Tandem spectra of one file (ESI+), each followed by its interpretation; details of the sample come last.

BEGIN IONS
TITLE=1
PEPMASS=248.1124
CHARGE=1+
82.0655 3 C5H8N+
90.0553 2 C3H8NO2+
118.0863 2 C5H12NO2+
119.0893 2
128.0703 3 C6H10NO2+
158.0810 2 C7H12NO3+ (C3H6O3 lost)
184.0596 3 C8H10NO4+ (C2H8O2 lost)
188.0917 11 C8H14NO4+ (C2H4O2 lost)
202.0706 13 C8H12NO5+ (C2H6O lost)
202.1071 9 C9H16NO4+ (CH2O2 lost)
212.0909 2 C10H14NO4+ (2 H2O lost)
230.0659 7
230.1016 12 C10H16NO5+ (H2O lost)
248.1122 100 C10H18NO6+ (precursor)
END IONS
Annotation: Likely formula C10H17NO6 ([M+H]+, ion C10H18NO6+). RT = 1.0 min

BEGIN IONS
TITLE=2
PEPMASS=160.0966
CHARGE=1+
60.0812 1 C3H10N+
70.0656 5 C4H8N+ (C3H6O3 lost)
84.0810 1 C5H10N+ (C2H4O3 lost)
86.0604 1 C4H8NO+ (C3H6O2 lost)
87.0444 2 C4H7O2+ (C3H7NO lost)
100.0393 1 C4H6NO2+ (C3H8O lost)
100.0759 11 C5H10NO+ (C2H4O2 lost)
101.0599 1 C5H9O2+ (C2H5NO lost)
104.0706 3 C4H10NO2+ (C3H4O lost)
114.0549 4 C5H8NO2+ (C2H6O lost)
114.0912 4 C6H12NO+ (CH2O2 lost)
125.0707 1
142.0862 2 C7H12NO2+ (H2O lost)
160.0964 100 C7H14NO3+ (precursor)
END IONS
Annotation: Likely formula C7H13NO3 ([M+H]+, ion C7H14NO3+). RT = 1.0 min

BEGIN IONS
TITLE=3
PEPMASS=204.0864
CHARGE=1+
138.0549 2
140.0702 2
144.0652 100 C6H10NO3+ (C2H4O2 lost)
144.1012 4
145.0491 4 C6H9O4+ (C2H5NO lost)
158.0808 33 C7H12NO3+ (CH2O2 lost)
158.1171 17
186.0755 10 C8H12NO4+ (H2O lost)
186.1116 5
204.0862 95 C8H14NO5+ (precursor)
END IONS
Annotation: Likely formula C8H13NO5 ([M+H]+, ion C8H14NO5+). RT = 1.0 min.
Structure candidates for C8H13NO5 [M+H]+, most likely first: 0.17 N2-Acetyl-aminoadipate, CC(=O)NC(CCCC(=O)O)C(=O)O; 0.04 2-[acetyl(methyl)amino]pentanedioic acid, CC(=O)N(C)C(CCC(=O)O)C(=O)O; 0.79 something else

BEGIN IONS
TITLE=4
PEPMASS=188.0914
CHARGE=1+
84.0447 6 C4H6NO+
100.0758 2
114.0549 14 C5H8NO2+ (C3H6O2 lost)
124.0755 3
128.0704 85 C6H10NO2+ (C2H4O2 lost)
142.0496 51 C6H8NO3+ (C2H6O lost)
142.0860 40 C7H12NO2+ (CH2O2 lost)
142.1226 3
146.0807 7 C6H12NO3+ (C2H2O lost)
152.0705 4 C8H10NO2+ (2 H2O lost)
170.0443 3
170.0807 11 C8H12NO3+ (H2O lost)
170.1174 2
188.0913 100 C8H14NO4+ (precursor)
END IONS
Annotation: Likely formula C8H13NO4 ([M+H]+, ion C8H14NO4+). Class: Carboxylic acids and derivatives. RT = 1.0 min.
Structure candidates for C8H13NO4 [M+H]+, most likely first: 0.50 1-(2-carboxyethyl)pyrrolidine-2-carboxylic acid, O=C(O)CCN1CCCC1C(=O)O; 0.50 something else

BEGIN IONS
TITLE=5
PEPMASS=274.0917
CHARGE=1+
84.0448 5 C4H6NO+
97.0285 43 C5H5O2+
109.0283 7 C6H5O2+
127.0386 7 C6H7O3+
130.0496 97 C5H8NO3+
142.0495 15 C6H8NO3+
164.0697 4
192.0652 17 C10H10NO3+ (CH6O4 lost)
210.0749 4 C10H12NO4+ (CH2O2 + H2O lost)
214.1067 4
226.0703 32 C10H12NO5+ (CH4O2 lost)
238.0703 100 C11H12NO5+ (2 H2O lost)
256.0807 41 C11H14NO6+ (H2O lost)
274.0916 29 C11H16NO7+ (precursor)
END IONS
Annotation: Composition C11H16NO7+; not identified further. RT = 1.0 min.
Structure candidates for C11H17NO8 [M+H-H2O]+, most likely first: 0.12 N-Fructosyl pyroglutamate, O=C(O)C1CCC(=O)N1CC1(O)OC(CO)C(O)C1O; 0.07 O=C(O)C1CCC(=O)N1CC1(O)OCC(O)C(O)C1O; 0.04 O=C(CN1C(=O)CCC1C(=O)O)C(O)C(O)C(O)CO; 0.77 something else

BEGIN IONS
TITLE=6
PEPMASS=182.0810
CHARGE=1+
86.0603 11 C4H8NO+ (C5H4O2 lost)
87.0443 34 C4H7O2+ (C5H5NO lost)
96.0446 41 C5H6NO+ (C4H6O2 lost)
97.0285 4 C5H5O2+ (C4H7NO lost)
98.0601 5 C5H8NO+ (C4H4O2 lost)
113.9634 4
131.9739 2
136.0752 5 C8H10NO+ (CH2O2 lost)
141.9580 2
159.0129 4
159.9682 3
164.0700 6 C9H10NO2+ (H2O lost)
165.0543 3 C9H9O3+ (NH3 lost)
182.0808 100 C9H12NO3+ (precursor)
END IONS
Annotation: Composition C9H12NO3+; not identified further. May be an in-source fragment. RT = 1.0 min

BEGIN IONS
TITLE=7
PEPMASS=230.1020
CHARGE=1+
86.0603 61 C4H8NO+
97.0286 11 C5H5O2+
98.0602 54 C5H8NO+
109.0285 5 C6H5O2+
113.9637 9
131.9740 5
164.0699 7 C9H10NO2+ (CH6O3 lost)
166.0853 4
170.0807 7 C8H12NO3+ (C2H4O2 lost)
182.0808 47 C9H12NO3+ (CH4O2 lost)
184.0966 3
194.0808 100 C10H12NO3+ (2 H2O lost)
212.0912 65 C10H14NO4+ (H2O lost)
230.1013 81 C10H16NO5+ (precursor)
END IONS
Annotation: Composition C10H16NO5+; not identified further. RT = 1.0 min

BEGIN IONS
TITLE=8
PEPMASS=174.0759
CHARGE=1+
82.0654 3
84.0447 6 C4H6NO+ (C3H6O3 lost)
84.0811 5 C5H10N+ (C2H2O4 lost)
96.0447 3
110.0601 17 C6H8NO+ (CH2O2 + H2O lost)
112.0757 5 C6H10NO+ (CH2O3 lost)
114.0550 18 C5H8NO2+ (C2H4O2 lost)
128.0704 100 C6H10NO2+ (CH2O2 lost)
128.1068 12
132.0653 2
138.0546 18 C7H8NO2+ (2 H2O lost)
156.0651 55 C7H10NO3+ (H2O lost)
156.1010 5
174.0754 100 C7H12NO4+ (precursor)
END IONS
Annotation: Composition C7H12NO4+; not identified further. RT = 1.0 min

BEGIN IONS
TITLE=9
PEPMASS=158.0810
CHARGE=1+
97.0650 4 C6H9O+ (CH3NO2 lost)
98.0602 2
98.0966 4
112.0757 9 C6H10NO+ (CH2O2 lost)
122.0598 4 C7H8NO+ (2 H2O lost)
123.0440 4 C7H7O2+ (H2O + NH3 lost)
125.0024 3
140.0703 100 C7H10NO2+ (H2O lost)
158.0809 59 C7H12NO3+ (precursor)
END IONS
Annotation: Composition C7H12NO3+; not identified further. RT = 1.0 min

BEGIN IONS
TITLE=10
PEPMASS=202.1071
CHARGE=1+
128.0702 2
142.0496 3
142.0859 100 C7H12NO2+ (C2H4O2 lost)
142.1217 2
156.0650 11 C7H10NO3+ (C2H6O lost)
156.1014 5 C8H14NO2+ (CH2O2 lost)
184.0601 8
184.0963 3
202.1070 99 C9H16NO4+ (precursor)
END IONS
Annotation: Composition C9H16NO4+; not identified further. RT = 1.1 min

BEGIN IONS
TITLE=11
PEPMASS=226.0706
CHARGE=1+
85.0287 3
87.0443 28 C4H7O2+
96.0446 9 C5H6NO+
97.0286 8 C5H5O2+
130.0497 20 C5H8NO3+ (C5H4O2 lost)
140.0339 100 C6H6NO3+ (C4H6O2 lost)
180.0651 5 C9H10NO3+ (CH2O2 lost)
198.0756 7 C9H12NO4+ (CO lost)
208.0600 51 C10H10NO4+ (H2O lost)
226.0705 72 C10H12NO5+ (precursor)
END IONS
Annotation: Composition C10H12NO5+; not identified further. RT = 1.1 min

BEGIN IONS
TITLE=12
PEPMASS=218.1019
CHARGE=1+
86.0603 7 C4H8NO+
126.0549 9 C6H8NO2+ (C3H8O3 lost)
128.0703 11 C6H10NO2+ (C3H6O3 lost)
144.0652 28 C6H10NO3+ (C3H6O2 lost)
154.0862 3 C8H12NO2+ (CH2O2 + H2O lost)
158.0808 15 C7H12NO3+ (C2H4O2 lost)
158.1169 3
170.0807 3 C8H12NO3+ (CH4O2 lost)
172.0600 47 C7H10NO4+ (C2H6O lost)
172.0963 25 C8H14NO3+ (CH2O2 lost)
182.0814 4 C9H12NO3+ (2 H2O lost)
200.0549 4
200.0912 15 C9H14NO4+ (H2O lost)
218.1016 100 C9H16NO5+ (precursor)
END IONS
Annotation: Likely formula C9H15NO5 ([M+H]+, ion C9H16NO5+). RT = 1.1 min.
Structure candidates for C9H15NO5 [M+H]+, most likely first: 0.17 CCC(C(=O)O)N1CC(O)CC1C(=O)O; 0.04 CC(O)C(C(=O)O)N1CCCC1C(=O)O (in silico); 0.79 something else

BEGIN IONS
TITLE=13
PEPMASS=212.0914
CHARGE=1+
86.0604 6 C4H8NO+
87.0443 48 C4H7O2+
97.0287 5 C5H5O2+
98.0602 13 C5H8NO+
126.0548 53 C6H8NO2+ (C4H6O2 lost)
152.0706 2
166.0490 2
166.0847 5
170.0808 1
181.0491 6 C9H9O4+ (CH5N lost)
182.0811 3 C9H12NO3+ (CH2O lost)
194.0441 7
194.0805 11 C10H12NO3+ (H2O lost)
212.0911 100 C10H14NO4+ (precursor)
END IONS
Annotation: Composition C10H14NO4+; not identified further. RT = 1.3 min

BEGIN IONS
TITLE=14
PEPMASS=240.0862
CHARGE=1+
104.0708 2
137.0592 2
140.0340 4 C6H6NO3+
176.0707 5 C10H10NO2+ (CH2O2 + H2O lost)
181.0490 20 C9H9O4+ (C2H5NO lost)
194.0809 9 C10H12NO3+ (CH2O2 lost)
216.9922 2
222.0755 100 C11H12NO4+ (H2O lost)
240.0860 70 C11H14NO5+ (precursor)
END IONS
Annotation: Likely formula C11H13NO5 ([M+H]+, ion C11H14NO5+). RT = 1.4 min

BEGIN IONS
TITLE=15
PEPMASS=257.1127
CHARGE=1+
68.8790 8
98.0605 6 C5H8NO+
114.0915 8 C6H12NO+
149.0706 21 C8H9N2O+
167.0818 5 C8H11N2O2+ (C3H6O3 lost)
174.9775 3
185.9850 3
203.0809 18 C11H11N2O2+ (3 H2O lost)
221.0923 19 C11H13N2O3+ (2 H2O lost)
239.1022 47 C11H15N2O4+ (H2O lost)
239.1243 4
257.1136 100 C11H17N2O5+ (precursor)
END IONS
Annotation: Likely formula C11H16N2O5 ([M+H]+, ion C11H17N2O5+). RT = 1.4 min

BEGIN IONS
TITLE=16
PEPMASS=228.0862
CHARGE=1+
87.0443 18 C4H7O2+
142.0497 28 C6H8NO3+ (C4H6O2 lost)
154.0859 1
163.9399 1
163.9646 1
164.0708 1
166.0499 1
182.0814 2 C9H12NO3+ (CH2O2 lost)
184.0607 2 C8H10NO4+ (C2H4O lost)
210.0755 6 C10H12NO4+ (H2O lost)
228.0861 100 C10H14NO5+ (precursor)
END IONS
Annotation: Likely formula C10H13NO5 ([M+H]+, ion C10H14NO5+). RT = 1.4 min

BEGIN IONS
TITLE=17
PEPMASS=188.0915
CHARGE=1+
69.0339 2
84.0447 3
98.0603 7 C5H8NO+ (C3H6O3 lost)
113.0236 3
124.0756 19 C7H10NO+ (CH2O2 + H2O lost)
128.0703 4 C6H10NO2+ (C2H4O2 lost)
142.0495 7 C6H8NO3+ (C2H6O lost)
142.0859 25 C7H12NO2+ (CH2O2 lost)
152.0703 100 C8H10NO2+ (2 H2O lost)
170.0807 41 C8H12NO3+ (H2O lost)
188.0913 36 C8H14NO4+ (precursor)
END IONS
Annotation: Likely formula C8H13NO4 ([M+H]+, ion C8H14NO4+). RT = 1.4 min.
Structure candidates, most likely first: 0.22 2-(cyclopropylamino)pentanedioic acid, O=C(O)CCC(NC1CC1)C(=O)O as [M+H]+; 0.12 2-(3-hydroxypropylamino)pentanedioic acid, O=C(O)CCC(NCCCO)C(=O)O as [M+H-H2O]+; 0.09 1-(3-hydroxypropyl)-5-oxopyrrolidine-2-carboxylic acid, O=C(O)C1CCC(=O)N1CCCO as [M+H]+; 0.05 2-(prop-2-enylamino)pentanedioic acid, C=CCNC(CCC(=O)O)C(=O)O as [M+H]+; 0.52 something else

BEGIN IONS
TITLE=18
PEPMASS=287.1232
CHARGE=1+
55.0521 4
67.9422 6
98.0604 29 C5H8NO+
105.9988 6
126.0549 13 C6H8NO2+
128.0701 7 C6H10NO2+
142.0859 5 C7H12NO2+
144.0651 100 C6H10NO3+
255.0962 6
END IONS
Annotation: Composition C12H19N2O6+; not identified further. RT = 1.4 min

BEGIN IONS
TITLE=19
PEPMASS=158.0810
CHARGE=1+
97.0649 4
98.0602 15 C5H8NO+ (C2H4O2 lost)
106.9920 6
112.0757 10 C6H10NO+ (CH2O2 lost)
112.1120 6
117.9594 4
122.0599 4 C7H8NO+ (2 H2O lost)
123.0440 4
125.0024 19
140.0703 100 C7H10NO2+ (H2O lost)
158.0808 64 C7H12NO3+ (precursor)
END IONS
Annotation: Composition C7H12NO3+; not identified further. RT = 1.4 min.
Structure candidates for C7H11NO3 [M+H]+, most likely first: 0.28 3-(5-oxopyrrolidin-2-yl)propanoic acid, O=C(O)CCC1CCC(=O)N1; 0.04 2-methyl-6-oxopiperidine-3-carboxylic acid, CC1NC(=O)CCC1C(=O)O; 0.68 something else

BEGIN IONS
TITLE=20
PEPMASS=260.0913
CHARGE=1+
96.0446 100 C5H6NO+
119.0491 7 C8H7O+
123.0438 17 C7H7O2+
147.0437 16 C9H7O2+
165.0542 51 C9H9O3+ (C5H5NO lost)
196.0966 2
214.1071 4
224.0912 4
242.1021 4
260.0908 84 C14H14NO4+ (precursor)
END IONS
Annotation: Likely formula C14H14NO4 ([M]+, ion C14H14NO4+). RT = 1.5 min.
Structure candidates for C14H14NO4 [M]+, most likely first: 0.22 O=C(O)C(Cc1ccc(O)cc1)[n+]1cccc(O)c1 (in silico); 0.78 something else

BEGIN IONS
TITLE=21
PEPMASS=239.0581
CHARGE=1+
55.0548 19 C4H7+
83.0495 100 C5H7O+
89.0599 3
101.0599 44 C5H9O2+
120.9953 19 C3H5O3S+
133.0317 5 C5H9O2S+
193.0690 3
203.0368 3
221.0470 16 C8H13O5S+ (H2O lost)
END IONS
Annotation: Likely formula C8H14O6S ([M+H]+, ion C8H15O6S+). RT = 1.5 min

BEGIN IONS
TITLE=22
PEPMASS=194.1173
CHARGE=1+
58.0657 7 C3H8N+
89.0600 2
94.0653 3 C6H8N+
129.9787 1
135.0438 13 C8H7O2+ (C3H9N lost)
141.9702 1
149.0233 1
152.0816 1
166.0972 2
170.9725 4
176.0340 1
176.0704 1
176.0897 2
194.1173 100 C11H16NO2+ (precursor)
END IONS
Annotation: Likely formula C11H15NO2 ([M+H]+, ion C11H16NO2+). RT = 1.5 min

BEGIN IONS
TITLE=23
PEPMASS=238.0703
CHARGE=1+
149.0464 2
150.0544 3
192.0650 73 C10H10NO3+ (CH2O2 lost)
192.1013 3
210.0760 4 C10H12NO4+ (CO lost)
220.0067 2
220.0599 20 C11H10NO4+ (H2O lost)
220.1087 2
238.0702 100 C11H12NO5+ (precursor)
END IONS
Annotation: Likely formula C11H11NO5 ([M+H]+, ion C11H12NO5+). RT = 1.5 min

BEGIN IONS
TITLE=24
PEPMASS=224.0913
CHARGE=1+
58.0656 3
121.0647 3
132.0805 17 C9H10N+ (C2H4O4 lost)
165.0542 9 C9H9O3+ (C2H5NO lost)
178.0858 100 C10H12NO2+ (CH2O2 lost)
200.9718 7
224.0927 12 C11H14NO4+ (precursor)
END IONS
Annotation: Likely formula C11H13NO4 ([M+H]+, ion C11H14NO4+). RT = 1.5 min.
Structure candidates for C11H13NO4 [M+H]+, most likely first: 0.35 2-(carboxymethylamino)-3-phenylpropanoic acid, O=C(O)CNC(Cc1ccccc1)C(=O)O; 0.65 something else

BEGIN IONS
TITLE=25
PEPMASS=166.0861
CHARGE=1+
120.0807 100 C8H10N+ (CH2O2 lost)
131.0489 4
142.9666 11
149.0593 2
166.0858 12 C9H12NO2+ (precursor)
END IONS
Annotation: Composition C9H12NO2+; not identified further. RT = 1.6 min

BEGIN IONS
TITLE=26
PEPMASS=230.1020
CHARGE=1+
86.0603 6 C4H8NO+
113.9637 3
140.0702 6 C7H10NO2+ (C3H6O3 lost)
170.0808 74 C8H12NO3+ (C2H4O2 lost)
184.0966 6 C9H14NO3+ (CH2O2 lost)
194.0809 3
212.0912 100 C10H14NO4+ (H2O lost)
230.1012 23 C10H16NO5+ (precursor)
END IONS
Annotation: Composition C10H16NO5+; not identified further. RT = 1.7 min

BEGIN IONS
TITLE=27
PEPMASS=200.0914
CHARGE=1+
86.0603 22 C4H8NO+
88.9687 5
98.0601 10 C5H8NO+
125.9607 4
128.9506 26
135.9452 10
140.0703 13 C7H10NO2+ (C2H4O2 lost)
146.9610 26
153.9559 7
154.0859 91 C8H12NO2+ (CH2O2 lost)
158.9610 21
176.9716 12
182.0808 100 C9H12NO3+ (H2O lost)
200.0913 60 C9H14NO4+ (precursor)
END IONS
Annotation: Composition C9H14NO4+; not identified further. RT = 1.7 min

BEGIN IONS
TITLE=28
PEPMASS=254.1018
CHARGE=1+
69.0703 3
121.0283 44 C7H5O2+
140.0339 100 C6H6NO3+
195.0650 4
254.1016 41 C12H16NO5+ (precursor)
END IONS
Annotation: Likely formula C12H15NO5 ([M+H]+, ion C12H16NO5+). RT = 1.7 min.
Structure candidates for C12H15NO5 [M+H]+, most likely first: 0.04 O=C(O)CCCCCOC(=O)c1cccnc1O (in silico); 0.04 CC(C)CC(OC(=O)c1cccnc1O)C(=O)O (in silico); 0.03 CC(CCCC(=O)O)OC(=O)c1cccnc1O (in silico); 0.89 something else

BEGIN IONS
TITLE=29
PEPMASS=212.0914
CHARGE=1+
98.0601 3
138.0910 10 C8H12NO+ (C2H2O3 lost)
140.0703 19 C7H10NO2+ (C3H4O2 lost)
152.0701 2
166.0493 7 C8H8NO3+ (C2H6O lost)
166.0857 10 C9H12NO2+ (CH2O2 lost)
170.0808 100 C8H12NO3+ (C2H2O lost)
184.0963 12 C9H14NO3+ (CO lost)
194.0441 6
194.0809 17 C10H12NO3+ (H2O lost)
212.0912 65 C10H14NO4+ (precursor)
END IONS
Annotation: Composition C10H14NO4+; not identified further. RT = 1.7 min

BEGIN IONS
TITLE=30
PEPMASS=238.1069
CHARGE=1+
132.0806 35 C9H10N+
174.0910 8 C11H12NO+ (CH2O2 + H2O lost)
178.0859 52 C10H12NO2+ (C2H4O2 lost)
192.0652 59 C10H10NO3+ (C2H6O lost)
192.1015 100 C11H14NO2+ (CH2O2 lost)
220.0605 2
238.1069 61 C12H16NO4+ (precursor)
END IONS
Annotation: Likely formula C12H15NO4 ([M+H]+, ion C12H16NO4+). RT = 1.8 min.
Structure candidates for C12H15NO4 [M+H]+, most likely first: 0.22 2-(2-carboxyethylamino)-3-phenylpropanoic acid, O=C(O)CCNC(Cc1ccccc1)C(=O)O (in silico); 0.78 something else

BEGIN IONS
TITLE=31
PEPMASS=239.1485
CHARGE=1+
89.0599 100 C4H9O2+
107.0702 3
133.0856 50 C6H13O3+
151.0960 3
177.1119 6 C8H17O4+ (C2H6O2 lost)
193.0688 5
193.1052 7
195.1228 3
239.1489 12 C10H23O6+ (precursor)
END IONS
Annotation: Composition C10H23O6+; not identified further. Class: Organooxygen compounds. RT = 1.8 min

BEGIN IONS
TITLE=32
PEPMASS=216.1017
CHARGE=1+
81.0338 3
96.0446 31 C5H6NO+
121.0647 100 C8H9O+ (C5H5NO lost)
170.0814 2
198.0756 3
198.1121 9
216.1017 59 C13H14NO2+ (precursor)
END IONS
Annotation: Ion formula probably C13H14NO2+. RT = 1.9 min

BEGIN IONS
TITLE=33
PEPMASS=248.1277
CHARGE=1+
184.1116 14 C13H14N+ (CH2O2 + H2O lost)
186.1274 2
188.1067 7 C12H14NO+ (C2H4O2 lost)
224.9271 6
230.1171 99 C14H16NO2+ (H2O lost)
248.1276 100 C14H18NO3+ (precursor)
END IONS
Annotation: Likely formula C14H17NO3 ([M+H]+, ion C14H18NO3+). RT = 1.9 min

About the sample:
Organism or sample type: Solanum argenteum
Acquired on: Q Exactive Plus
Preparation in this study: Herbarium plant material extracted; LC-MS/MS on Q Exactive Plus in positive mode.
Method: positive mode, Q Exactive Plus
Material: herbarium plant specimen
Project: RFA Herbarium Solanum samples 2018
